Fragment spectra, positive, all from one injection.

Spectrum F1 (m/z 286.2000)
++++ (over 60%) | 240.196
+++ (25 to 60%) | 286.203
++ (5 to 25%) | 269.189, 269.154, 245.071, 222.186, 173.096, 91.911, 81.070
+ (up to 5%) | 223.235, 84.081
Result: Composition C15H28NO4+; not identified further. Class: Carboxylic acids and derivatives. (p = 1.00). Retention time: 3.2 min.
Peaks: 81.070: C6H9+ | 84.081: C5H10N+ | 173.096: C12H13O+ | 222.186: C14H24NO+ (CH2O2 + H2O lost) | 240.196: C14H26NO2+ (CH2O2 lost) | 286.203: C15H28NO4+ precursor

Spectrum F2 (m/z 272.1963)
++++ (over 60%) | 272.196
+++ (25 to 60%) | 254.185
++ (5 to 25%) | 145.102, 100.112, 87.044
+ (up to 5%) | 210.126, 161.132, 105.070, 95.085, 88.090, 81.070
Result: Ion formula probably C13H26N3O3+. (p = 0.82). Retention time: 3.2 min.
Peaks: 81.070: C6H9+ | 87.044: C4H7O2+ | 95.085: C7H11+ | 100.112: C6H14N+ | 105.070: C8H9+ | 145.102: C11H13+ | 161.132: C12H17+ | 254.185: C13H24N3O2+ (H2O lost) | 272.196: C13H26N3O3+ precursor

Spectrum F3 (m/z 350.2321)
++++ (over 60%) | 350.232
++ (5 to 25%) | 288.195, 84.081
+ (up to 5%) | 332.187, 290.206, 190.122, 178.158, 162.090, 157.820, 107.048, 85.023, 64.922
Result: Composition C20H32NO4+; not identified further. (p = 0.95). Retention time: 3.2 min.
Peaks: 84.081: C5H10N+ | 162.090: C10H12NO+ | 190.122: C12H16NO+ | 288.195: C18H26NO2+ (C2H6O2 lost) | 350.232: C20H32NO4+ precursor

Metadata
Source: Mus musculus
Mass spectrometer: Q Exactive
Method: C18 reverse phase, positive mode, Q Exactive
Time: pre sleep deprivation
Strain: C57BL/6N
Material: stool
Sleep: ad libitum
Extract: methanol-water (1:1)
Latitude and longitude as deposited: 42.06 N, 87.67 W
Treatment: MV
Study: ONR Primary - Stool
MassIVE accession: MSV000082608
